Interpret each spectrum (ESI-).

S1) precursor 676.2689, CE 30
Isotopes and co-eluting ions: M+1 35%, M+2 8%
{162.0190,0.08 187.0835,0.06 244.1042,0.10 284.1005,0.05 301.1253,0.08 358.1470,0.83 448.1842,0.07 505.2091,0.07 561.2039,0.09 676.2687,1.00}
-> Formula only (level 4): C31H38F3N7O7, [M-H]-. Elutes at 3.0 min.
Assigned peaks: 244.1042 C8H14N5O4- | 561.2039 C29H27F2N6O4- | 676.2687 precursor

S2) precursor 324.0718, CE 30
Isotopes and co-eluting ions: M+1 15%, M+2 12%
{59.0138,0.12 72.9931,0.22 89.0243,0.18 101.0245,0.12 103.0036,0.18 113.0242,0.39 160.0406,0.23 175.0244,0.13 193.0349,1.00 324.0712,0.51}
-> Ion C14H14NO8-, likely [M-H]- of C14H15NO8; structure open. Confidence 0.98. Elutes at 3.0 min.
Assigned peaks: 59.0138 C2H3O2- | 72.9931 C2HO3- | 89.0243 C3H5O3- | 101.0245 C4H5O3- | 103.0036 C3H3O4- | 113.0242 C5H5O3- | 160.0406 C9H6NO2- | 175.0244 C6H7O6- | 193.0349 C6H9O7- | 324.0712 precursor

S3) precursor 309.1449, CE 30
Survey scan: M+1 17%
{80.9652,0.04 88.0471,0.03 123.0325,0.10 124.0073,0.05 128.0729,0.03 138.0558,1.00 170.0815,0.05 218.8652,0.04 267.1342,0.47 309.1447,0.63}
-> Ion C15H21N2O5-, likely [M-H]- of C15H22N2O5; structure open. Likely class: Carboxylic acids and derivatives. Confidence 0.93. Elutes at 3.0 min.
Assigned peaks: 123.0325 C6H5NO2-• | 138.0558 C7H8NO2- | 170.0815 C8H12NO3- | 267.1342 C13H19N2O4- loss of C2H2O | 309.1447 precursor

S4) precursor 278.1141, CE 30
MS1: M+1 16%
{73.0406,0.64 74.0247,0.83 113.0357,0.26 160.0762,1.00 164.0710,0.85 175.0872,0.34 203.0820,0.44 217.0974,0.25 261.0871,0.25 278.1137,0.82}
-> Ion formula C13H16N3O4-; adduct and structure open. Confidence 1.00. Elutes at 3.0 min.
Assigned peaks: 73.0406 C2H5N2O- | 74.0247 C2H4NO2- | 113.0357 C4H5N2O2- | 160.0762 C10H10NO- | 164.0710 C9H10NO2- | 175.0872 C10H11N2O- | 203.0820 C11H11N2O2- loss of C2H5NO2 | 217.0974 C12H13N2O2- loss of CH3NO2 | 261.0871 C13H13N2O4- loss of NH3 | 278.1137 precursor

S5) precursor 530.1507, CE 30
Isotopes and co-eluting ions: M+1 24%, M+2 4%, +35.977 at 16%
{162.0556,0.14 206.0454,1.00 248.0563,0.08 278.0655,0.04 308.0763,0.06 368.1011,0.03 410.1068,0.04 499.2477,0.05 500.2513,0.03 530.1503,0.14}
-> Ion C22H28NO14-, likely [M-H]- of C22H29NO14; structure open. Confidence 0.96. Elutes at 3.1 min.
Assigned peaks: 162.0556 C9H8NO2- | 206.0454 C10H8NO4- | 248.0563 C12H10NO5- | 278.0655 C13H12NO6- | 308.0763 C14H14NO7- | 530.1503 precursor

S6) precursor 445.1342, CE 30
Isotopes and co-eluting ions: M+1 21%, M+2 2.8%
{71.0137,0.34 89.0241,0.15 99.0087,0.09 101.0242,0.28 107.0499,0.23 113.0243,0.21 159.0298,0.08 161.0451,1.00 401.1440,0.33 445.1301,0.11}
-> Ion C19H25O12-, likely [M-H]- of C19H26O12; structure open. Confidence 0.98. Elutes at 3.1 min.
Assigned peaks: 71.0137 C3H3O2- | 89.0241 C3H5O3- | 99.0087 C4H3O3- | 101.0242 C4H5O3- | 107.0499 C7H7O- | 113.0243 C5H5O3- | 159.0298 C6H7O5- | 161.0451 C6H9O5- | 401.1440 C18H25O10- loss of CO2 | 445.1301 precursor

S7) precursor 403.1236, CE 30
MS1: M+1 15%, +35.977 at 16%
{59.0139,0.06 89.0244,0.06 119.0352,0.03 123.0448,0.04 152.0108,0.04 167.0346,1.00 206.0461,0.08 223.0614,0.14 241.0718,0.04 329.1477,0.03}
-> Ion C17H23O11-, likely [M-H]- of C17H24O11; structure open. Confidence 0.96. Elutes at 3.1 min.
Assigned peaks: 59.0139 C2H3O2- | 89.0244 C3H5O3- | 167.0346 C8H7O4- | 223.0614 C11H11O5-
Chance of each structure for C17H24O11 [M-H]-: COc1cc(C(=O)OCC(O)COC2OC(CO)C(O)C(O)C2O)ccc1O (in silico) 0.11 | COc1cc(C(=O)OCC(CO)OC2OC(CO)C(O)C(O)C2O)ccc1O (in silico) 0.06 | not listed 0.83

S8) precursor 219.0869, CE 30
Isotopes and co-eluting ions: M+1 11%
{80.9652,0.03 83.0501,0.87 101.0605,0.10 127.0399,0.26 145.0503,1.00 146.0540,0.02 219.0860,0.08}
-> Ion formula C9H15O6-; adduct and structure open. Likely class: Hydroxy acids and derivatives. Confidence 1.00. Elutes at 3.1 min.
Assigned peaks: 83.0501 C5H7O- | 101.0605 C5H9O2- | 127.0399 C6H7O3- loss of C3H8O3 | 145.0503 C6H9O4- loss of C3H6O2 | 219.0860 precursor

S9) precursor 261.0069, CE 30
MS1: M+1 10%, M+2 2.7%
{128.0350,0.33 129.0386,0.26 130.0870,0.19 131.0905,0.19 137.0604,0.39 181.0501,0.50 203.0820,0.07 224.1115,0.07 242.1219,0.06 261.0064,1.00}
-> Ion formula C9H9O7S-; adduct and structure open. Likely class: Phenylpropanoic acids. Confidence 1.00. Elutes at 3.1 min.
Assigned peaks: 129.0386 C6H9OS- | 137.0604 C8H9O2- | 181.0501 C9H9O4- loss of SO3 | 261.0064 precursor

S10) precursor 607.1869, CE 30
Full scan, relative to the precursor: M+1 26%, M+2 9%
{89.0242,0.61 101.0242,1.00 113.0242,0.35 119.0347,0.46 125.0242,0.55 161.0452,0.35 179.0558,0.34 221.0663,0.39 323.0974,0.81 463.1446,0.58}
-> Ion C25H35O17-, likely [M-H]- of C25H36O17; structure open. Confidence 0.97. Elutes at 3.1 min.
Assigned peaks: 89.0242 C3H5O3- | 101.0242 C4H5O3- | 113.0242 C5H5O3- | 119.0347 C4H7O4- | 125.0242 C6H5O3- | 161.0452 C6H9O5- | 179.0558 C6H11O6- | 221.0663 C8H13O7- | 323.0974 C12H19O10- | 463.1446 C19H27O13-

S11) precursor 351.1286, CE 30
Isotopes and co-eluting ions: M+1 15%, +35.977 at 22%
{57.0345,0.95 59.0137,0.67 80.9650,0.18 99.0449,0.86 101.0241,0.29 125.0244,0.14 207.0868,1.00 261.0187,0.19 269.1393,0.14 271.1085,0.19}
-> Ion C14H23O10-, likely [M-H]- of C14H24O10; structure open. Confidence 0.95. Elutes at 3.1 min.
Assigned peaks: 57.0345 C3H5O- | 59.0137 C2H3O2- | 99.0449 C5H7O2- | 101.0241 C4H5O3- | 125.0244 C6H5O3- | 207.0868 C8H15O6-
Chance of each structure for C14H24O10 [M-H]-: CCOC1OC(COC(=O)CC(C)(O)CC(=O)O)C(O)C(O)C1O 0.26 | CCOC1OC(CO)C(OC(=O)CC(C)(O)CC(=O)O)C(O)C1O 0.05 | not listed 0.69

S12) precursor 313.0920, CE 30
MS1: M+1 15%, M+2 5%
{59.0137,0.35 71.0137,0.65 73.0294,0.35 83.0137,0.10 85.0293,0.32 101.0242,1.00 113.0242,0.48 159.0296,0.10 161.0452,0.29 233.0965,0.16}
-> Ion C14H17O8-, likely [M-H]- of C14H18O8; structure open. Confidence 0.84. Elutes at 3.1 min.
Assigned peaks: 59.0137 C2H3O2- | 71.0137 C3H3O2- | 73.0294 C3H5O2- | 83.0137 C4H3O2- | 85.0293 C4H5O2- | 101.0242 C4H5O3- | 113.0242 C5H5O3- | 159.0296 C6H7O5- | 161.0452 C6H9O5-
Chance of each structure: Mandelic acid O-Glucopyranoside, O=C(O)C(OC1OC(CO)C(O)C(O)C1O)c1ccccc1 as [M-H]- 0.48 | O=C(O)Cc1ccc(OC2OC(CO)C(O)C(O)C2O)cc1 as [M-H]- 0.04 | OCC1OC2OC(c3ccccc3)OC2C(O)C1O as [M+HCOO]- 0.03 | not listed 0.45

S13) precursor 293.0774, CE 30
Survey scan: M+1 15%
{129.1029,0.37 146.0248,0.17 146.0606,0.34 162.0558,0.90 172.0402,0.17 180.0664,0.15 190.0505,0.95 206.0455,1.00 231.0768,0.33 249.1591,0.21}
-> Ion formula C13H13N2O6-; adduct and structure open. Confidence 0.98. Elutes at 3.1 min.
Assigned peaks: 146.0606 C9H8NO- | 162.0558 C9H8NO2- | 172.0402 C10H6NO2- | 180.0664 C9H10NO3- | 190.0505 C10H8NO3- | 206.0455 C10H8NO4- loss of C3H5NO2 | 231.0768 C12H11N2O3- loss of CH2O3

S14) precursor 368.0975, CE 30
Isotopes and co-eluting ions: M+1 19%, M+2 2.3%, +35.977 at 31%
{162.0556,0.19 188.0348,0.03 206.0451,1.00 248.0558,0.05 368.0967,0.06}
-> Ion C16H18NO9-, likely [M-H]- of C16H19NO9; structure open. Confidence 1.00. Elutes at 3.1 min.
Assigned peaks: 162.0556 C9H8NO2- | 206.0451 C10H8NO4- | 248.0558 C12H10NO5- | 368.0967 precursor

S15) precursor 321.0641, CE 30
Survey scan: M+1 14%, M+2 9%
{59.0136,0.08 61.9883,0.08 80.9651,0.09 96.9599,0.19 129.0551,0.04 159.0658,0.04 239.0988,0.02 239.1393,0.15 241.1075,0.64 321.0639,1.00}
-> Ion formula C12H17O8S-; adduct and structure open. Confidence 0.94. Elutes at 3.1 min.
Assigned peaks: 59.0136 C2H3O2- | 80.9651 HO3S- | 96.9599 HO4S- | 129.0551 C6H9O3- | 159.0658 C7H11O4- | 241.1075 C12H17O5- loss of SO3 | 321.0639 precursor

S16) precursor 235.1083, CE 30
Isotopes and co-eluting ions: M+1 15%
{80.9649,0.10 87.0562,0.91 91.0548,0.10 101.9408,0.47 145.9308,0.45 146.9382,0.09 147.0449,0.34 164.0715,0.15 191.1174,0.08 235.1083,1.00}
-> Ion formula C12H15N2O3-; adduct and structure open. Likely class: Carboxylic acids and derivatives. Confidence 1.00. Elutes at 3.1 min.
Assigned peaks: 87.0562 C3H7N2O- | 91.0548 C7H7- | 147.0449 C9H7O2- loss of C3H8N2O | 164.0715 C9H10NO2- loss of C3H5NO | 235.1083 precursor

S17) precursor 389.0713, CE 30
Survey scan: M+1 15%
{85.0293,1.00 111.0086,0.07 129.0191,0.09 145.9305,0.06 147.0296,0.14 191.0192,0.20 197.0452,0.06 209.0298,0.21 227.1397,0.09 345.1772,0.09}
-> Ion C15H17O12-, likely [M-H]- of C15H18O12; structure open. Likely class: Organooxygen compounds. Confidence 0.97. Elutes at 3.1 min.
Assigned peaks: 85.0293 C4H5O2- | 111.0086 C5H3O3- | 129.0191 C5H5O4- | 147.0296 C5H7O5- | 191.0192 C6H7O7- | 197.0452 C9H9O5- | 209.0298 C6H9O8-
Chance of each structure for C15H18O12 [M-H]-: COc1cc(C(=O)OC(C(=O)O)C(O)C(O)C(O)C(=O)O)cc(OC)c1O (in silico) 0.21 | not listed 0.79

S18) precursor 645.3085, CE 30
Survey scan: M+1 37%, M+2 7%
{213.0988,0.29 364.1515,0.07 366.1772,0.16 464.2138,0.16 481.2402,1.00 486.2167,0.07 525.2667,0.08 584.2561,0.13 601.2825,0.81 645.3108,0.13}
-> Best formula C34H40F2N8O3 as [M-H]-; not identified further. Elutes at 3.2 min.
Assigned peaks: 213.0988 C8H13N4O3- | 366.1772 C22H22F2N3- | 584.2561 C32H32F2N7O2- loss of C2H7NO | 601.2825 C32H35F2N8O2- loss of C2H4O | 645.3108 precursor

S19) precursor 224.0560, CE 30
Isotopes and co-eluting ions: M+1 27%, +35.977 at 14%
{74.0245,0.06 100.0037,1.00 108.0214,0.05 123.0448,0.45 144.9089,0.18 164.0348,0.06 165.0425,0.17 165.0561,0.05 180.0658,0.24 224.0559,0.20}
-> Ion formula C10H10NO5-; adduct and structure open. Likely class: Carboxylic acids and derivatives. Confidence 1.00. Elutes at 3.2 min.
Assigned peaks: 74.0245 C2H4NO2- | 100.0037 C3H2NO3- | 123.0448 C7H7O2- | 164.0348 C8H6NO3- loss of C2H4O2 | 165.0425 C8H7NO3-• | 165.0561 C9H9O3- loss of CHNO2 | 180.0658 C9H10NO3- loss of CO2 | 224.0559 precursor

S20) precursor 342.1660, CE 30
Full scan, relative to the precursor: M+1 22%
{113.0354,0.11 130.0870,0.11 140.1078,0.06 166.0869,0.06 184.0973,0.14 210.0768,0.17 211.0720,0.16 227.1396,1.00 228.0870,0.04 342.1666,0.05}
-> Ion C15H24N3O6-, likely [M-H]- of C15H25N3O6; structure open. Confidence 1.00. Elutes at 3.2 min.
Assigned peaks: 113.0354 C4H5N2O2- | 130.0870 C6H12NO2- | 140.1078 C8H14NO- | 166.0869 C9H12NO2- | 184.0973 C9H14NO3- | 210.0768 C10H12NO4- | 211.0720 C9H11N2O4- | 227.1396 C11H19N2O3- | 228.0870 C10H14NO5- | 342.1666 precursor
Chance of each structure for C15H25N3O6 [M-H]-: Asp-Pro-Ile, CCC(C)C(NC(=O)C1CCCN1C(=O)C(N)CC(=O)O)C(=O)O 0.08 | Asp-Pro-Leu, CC(C)CC(NC(=O)C1CCCN1C(=O)C(N)CC(=O)O)C(=O)O 0.07 | not listed 0.85

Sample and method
Source: Mus musculus
Mass spectrometer: Thermo Orbitrap Exploris 120
Preparation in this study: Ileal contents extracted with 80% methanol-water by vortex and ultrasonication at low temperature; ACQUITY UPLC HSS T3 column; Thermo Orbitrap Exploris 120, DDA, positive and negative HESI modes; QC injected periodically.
This injection: material: ileal contents; strain: C57BL/6J; time: 8 weeks; dose: 12 mg/kg; treatment: sodium fluoride (gavage); extract: 80% methanol-water
Data set: High fluoride exposure disrupts the intestinal microbiota and induces intestinal barrier damage
